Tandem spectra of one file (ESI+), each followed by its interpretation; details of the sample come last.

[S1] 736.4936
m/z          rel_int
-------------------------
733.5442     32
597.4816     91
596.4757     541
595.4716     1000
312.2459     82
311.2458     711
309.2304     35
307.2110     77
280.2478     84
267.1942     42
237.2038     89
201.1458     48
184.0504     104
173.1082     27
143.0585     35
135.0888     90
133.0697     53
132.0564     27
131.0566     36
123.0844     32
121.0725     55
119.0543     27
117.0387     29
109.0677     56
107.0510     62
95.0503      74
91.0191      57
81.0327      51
Level 3: PE 36:6 | C41H70NO8P | [M+H]+. Eluted at 4.6 min.
Fragment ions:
m/z 595.4716 C39H63O4+
m/z 81.0327 C5H5O+

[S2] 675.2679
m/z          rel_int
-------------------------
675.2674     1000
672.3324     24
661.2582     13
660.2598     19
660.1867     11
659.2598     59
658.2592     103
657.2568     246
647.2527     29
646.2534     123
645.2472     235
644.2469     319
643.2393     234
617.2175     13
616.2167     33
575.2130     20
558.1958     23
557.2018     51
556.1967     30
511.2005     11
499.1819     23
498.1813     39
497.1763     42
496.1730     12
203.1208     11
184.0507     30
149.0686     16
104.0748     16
C32H40FN4O11+ fits the precursor and fragments; [M+H]+ of C32H39FN4O11. Structure not assigned. Eluted at 3.0 min.
Fragment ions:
m/z 675.2674 C32H40FN4O11+ precursor
m/z 657.2568 C32H38FN4O10+ loss of H2O
m/z 644.2469 C31H37FN4O10+•
m/z 643.2393 C31H36FN4O10+ loss of CH4O
m/z 616.2167 C29H33FN4O10+•
m/z 556.1967 C29H31FNO9+
m/z 498.1813 C29H25FN3O4+

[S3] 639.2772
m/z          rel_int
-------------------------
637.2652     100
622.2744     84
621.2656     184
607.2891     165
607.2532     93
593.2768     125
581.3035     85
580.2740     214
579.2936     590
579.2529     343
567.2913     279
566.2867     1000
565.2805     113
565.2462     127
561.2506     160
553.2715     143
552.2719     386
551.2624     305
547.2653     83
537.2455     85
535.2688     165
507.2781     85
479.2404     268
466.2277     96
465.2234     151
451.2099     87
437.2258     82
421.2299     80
Best formula C28H38F3N8O4P as [M+H]+; not identified further. Eluted at 4.2 min.
Fragment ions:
m/z 621.2656 C28H37F3N8O3P+ loss of H2O
m/z 607.2532 C27H35F3N8O3P+ loss of CH4O
m/z 579.2529 C26H36F2N7O4P+•
m/z 561.2506 C25H35FN8O4P+ loss of C3H4F2

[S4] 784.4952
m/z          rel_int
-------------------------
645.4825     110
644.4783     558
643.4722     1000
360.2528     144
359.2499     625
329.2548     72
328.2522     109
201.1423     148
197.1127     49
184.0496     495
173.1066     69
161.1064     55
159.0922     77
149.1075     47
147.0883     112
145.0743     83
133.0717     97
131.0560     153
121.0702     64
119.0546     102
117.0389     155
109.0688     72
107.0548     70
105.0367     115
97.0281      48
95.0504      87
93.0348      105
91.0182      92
phosphatidylethanolamine; PE 40:10; C45H70NO8P; [M+H]+. Eluted at 4.3 min.
Fragment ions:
m/z 644.4783 C39H67NO4P+
m/z 643.4722 C43H63O4+
m/z 97.0281 C5H5O2+

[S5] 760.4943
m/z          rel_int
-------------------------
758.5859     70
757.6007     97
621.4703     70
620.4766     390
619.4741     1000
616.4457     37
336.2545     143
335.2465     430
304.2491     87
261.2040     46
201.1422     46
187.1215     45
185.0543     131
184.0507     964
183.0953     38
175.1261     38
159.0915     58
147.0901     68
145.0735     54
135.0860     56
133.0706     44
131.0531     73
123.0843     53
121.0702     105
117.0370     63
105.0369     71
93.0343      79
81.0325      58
Level 3: PE 38:8 | C43H70NO8P | [M+H]+. Eluted at 4.4 min.
Fragment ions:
m/z 619.4741 C41H63O4+
m/z 335.2465 C20H33NO3+•
m/z 304.2491 C16H34NO4+
m/z 93.0343 C6H5O+
m/z 81.0325 C5H5O+

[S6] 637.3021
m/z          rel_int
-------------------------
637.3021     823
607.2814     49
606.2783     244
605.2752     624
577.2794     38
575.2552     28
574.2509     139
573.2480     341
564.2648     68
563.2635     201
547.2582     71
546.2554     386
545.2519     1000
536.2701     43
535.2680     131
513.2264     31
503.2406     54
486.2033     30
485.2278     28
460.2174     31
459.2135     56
Ion C37H41N4O6+, likely [M+H]+ of C37H40N4O6; structure open. Likely class: Tetrapyrroles and derivatives. Estimated probability 0.99. Eluted at 4.3 min.
Fragment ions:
m/z 637.3021 C37H41N4O6+ precursor
m/z 605.2752 C36H37N4O5+ loss of CH4O
m/z 573.2480 C35H33N4O4+ loss of C2H8O2
m/z 563.2635 C34H35N4O4+ loss of C3H6O2
m/z 545.2519 C31H35N3O6+•
m/z 535.2680 C30H37N3O6+•
Chance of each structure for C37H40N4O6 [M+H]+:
C=Cc1c(C)c2cc3[nH]c(cc4nc(c(CC(=O)OC)c5nc(cc1[nH]2)C(C)=C5C(=O)OC)C(CCC(=O)OC)C4C)c(C)c3C=C: 33%
C=Cc1cc2cc3[nH]c(cc4nc(cc5nc(cc1[nH]2)C(C)=C5CCC(=O)OC)C(CCC(=O)OC)=C4C)c(C)c3CCC(=O)OC: 3%
something else: 64%

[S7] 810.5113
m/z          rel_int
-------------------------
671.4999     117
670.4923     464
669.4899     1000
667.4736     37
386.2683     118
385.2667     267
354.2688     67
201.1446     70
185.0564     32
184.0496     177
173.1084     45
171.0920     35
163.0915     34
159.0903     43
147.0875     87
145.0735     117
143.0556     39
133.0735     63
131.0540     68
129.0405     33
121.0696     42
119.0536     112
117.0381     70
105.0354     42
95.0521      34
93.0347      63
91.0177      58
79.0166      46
Fragments are those of a phosphatidylethanolamine. Mass fits PE 42:11, C47H72NO8P, as [M+H]+. Sum composition; the individual chains are not resolved. Eluted at 4.4 min.
Fragment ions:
m/z 669.4899 C45H65O4+

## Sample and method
Organism: Pseudo-nitzschia multistriata
Acquired on: impact HD
Material: cells (endometabolome)
Project: Pseudo-nitzschia multistriata
